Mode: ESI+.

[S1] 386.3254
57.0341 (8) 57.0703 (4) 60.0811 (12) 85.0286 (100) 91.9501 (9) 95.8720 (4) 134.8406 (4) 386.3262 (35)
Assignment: The ion is C22H44NO4+. Class: Fatty Acyls. Eluted at 6.0 min. Collision energy 53.
Peak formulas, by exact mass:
- 57.0341 C3H5O+
- 60.0811 C3H10N+
- 85.0286 C4H5O2+
- 386.3262 precursor

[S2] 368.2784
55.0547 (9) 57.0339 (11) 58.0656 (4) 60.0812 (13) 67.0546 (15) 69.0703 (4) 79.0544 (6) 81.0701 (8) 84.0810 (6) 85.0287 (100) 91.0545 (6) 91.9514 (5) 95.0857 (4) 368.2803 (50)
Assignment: The ion is C21H38NO4+. Class: Fatty Acyls. Eluted at 6.0 min. Collision energy 53.
Peak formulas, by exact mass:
- 55.0547 C4H7+
- 57.0339 C3H5O+
- 58.0656 C3H8N+
- 60.0812 C3H10N+
- 67.0546 C5H7+
- 69.0703 C5H9+
- 79.0544 C6H7+
- 81.0701 C6H9+
- 84.0810 C5H10N+
- 85.0287 C4H5O2+
- 91.0545 C7H7+
- 368.2803 precursor

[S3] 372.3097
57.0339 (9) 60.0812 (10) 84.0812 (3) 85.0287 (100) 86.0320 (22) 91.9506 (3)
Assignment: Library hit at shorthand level: CAR 14:0 | C21H41NO4 | [M+H]+. Class: acylcarnitine. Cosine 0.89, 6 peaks. Eluted at 6.0 min. Collision energy 53.
Peak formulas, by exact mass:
- 57.0339 C3H5O+
- 60.0812 C3H10N+
- 85.0287 C4H5O2+

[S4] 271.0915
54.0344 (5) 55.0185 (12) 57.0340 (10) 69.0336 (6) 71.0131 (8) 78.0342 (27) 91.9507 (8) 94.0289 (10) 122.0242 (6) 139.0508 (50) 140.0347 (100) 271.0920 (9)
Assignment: C11H15N2O6+; most likely C11H14N2O6 as [M+H]+. No structure assigned. Eluted at 6.0 min. Collision energy 53.
Peak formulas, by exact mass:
- 54.0344 C3H4N+
- 55.0185 C3H3O+
- 57.0340 C3H5O+
- 69.0336 C4H5O+
- 71.0131 C3H3O2+
- 78.0342 C5H4N+
- 94.0289 C5H4NO+
- 122.0242 C6H4NO2+
- 139.0508 C6H7N2O2+
- 140.0347 C6H6NO3+
- 271.0920 precursor
Chance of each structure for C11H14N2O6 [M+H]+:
- 1 Beta-ribofuranosylpyridin-4-one 3-carboxamide, NC(=O)c1cn(C2OC(CO)C(O)C2O)ccc1=O 0.13
- NC(=O)c1cccn(C2OC(CO)C(O)C2O)c1=O 0.06
- none of these 0.81

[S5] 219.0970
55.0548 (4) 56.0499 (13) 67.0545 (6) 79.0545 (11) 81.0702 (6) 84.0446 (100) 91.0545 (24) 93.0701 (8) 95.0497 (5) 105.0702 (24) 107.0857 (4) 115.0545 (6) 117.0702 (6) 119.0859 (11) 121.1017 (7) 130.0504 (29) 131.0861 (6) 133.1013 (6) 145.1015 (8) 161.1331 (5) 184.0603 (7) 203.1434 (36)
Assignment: C8H15N2O5+; most likely C8H14N2O5 as [M+H]+. No structure assigned. Class: Carboxylic acids and derivatives. Eluted at 6.0 min. Collision energy 53.
Peak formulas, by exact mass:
- 55.0548 C4H7+
- 56.0499 C3H6N+
- 67.0545 C5H7+
- 79.0545 C6H7+
- 81.0702 C6H9+
- 84.0446 C4H6NO+
- 91.0545 C7H7+
- 93.0701 C7H9+
- 95.0497 C6H7O+
- 130.0504 C5H8NO3+
- 184.0603 C8H10NO4+
Chance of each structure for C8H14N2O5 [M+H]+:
- Alanine glutamate, CC(N)C(=O)NC(CCC(=O)O)C(=O)O 0.30
- CC(NC(=O)CCC(N)C(=O)O)C(=O)O 0.13
- N-lactoylglutamine, CC(O)C(=O)NC(CCC(N)=O)C(=O)O 0.06
- none of these 0.51

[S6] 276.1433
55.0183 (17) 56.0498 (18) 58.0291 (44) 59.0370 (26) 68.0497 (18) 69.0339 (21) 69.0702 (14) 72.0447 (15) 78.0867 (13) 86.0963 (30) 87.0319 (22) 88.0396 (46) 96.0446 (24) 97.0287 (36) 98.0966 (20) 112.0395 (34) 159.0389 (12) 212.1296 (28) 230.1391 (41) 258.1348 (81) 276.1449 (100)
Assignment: The ion is C12H22NO6+. Eluted at 6.0 min. Collision energy 53.
Peak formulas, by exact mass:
- 55.0183 C3H3O+
- 56.0498 C3H6N+
- 58.0291 C2H4NO+
- 68.0497 C4H6N+
- 69.0339 C4H5O+
- 69.0702 C5H9+
- 72.0447 C3H6NO+
- 86.0963 C5H12N+
- 88.0396 C3H6NO2+
- 96.0446 C5H6NO+
- 97.0287 C5H5O2+
- 98.0966 C6H12N+
- 112.0395 C5H6NO2+
- 212.1296 C11H18NO3+
- 230.1391 C11H20NO4+
- 258.1348 C12H20NO5+
- 276.1449 precursor
Chance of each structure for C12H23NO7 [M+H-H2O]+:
- CC(C)CC(NC(C=O)C(O)C(O)C(O)CO)C(=O)O 0.13
- none of these 0.87

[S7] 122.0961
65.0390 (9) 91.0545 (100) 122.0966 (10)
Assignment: The ion is C8H12N+. Class: Benzene and substituted derivatives. Eluted at 6.0 min. Collision energy 53.
Peak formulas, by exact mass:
- 65.0390 C5H5+
- 91.0545 C7H7+
- 122.0966 precursor

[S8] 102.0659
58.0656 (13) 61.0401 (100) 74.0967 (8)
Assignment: The ion is C3H8N3O+. Eluted at 6.1 min. Collision energy 53.

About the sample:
Sample origin: Rattus norvegicus
Instrument: Thermo Q Exactive Orbitrap
Study design: Untargeted serum metabolomics of rats tested the effect of chronic social isolation, a depression model, and of chronic fluoxetine treatment. Group-housed control and isolated rats received fluoxetine or saline vehicle for 3 weeks.
Health: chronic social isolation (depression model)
Time: 3 weeks treatment
Material: serum
Treatment: vehicle (saline)
Run details: group: Chronic social isolation
Dataset: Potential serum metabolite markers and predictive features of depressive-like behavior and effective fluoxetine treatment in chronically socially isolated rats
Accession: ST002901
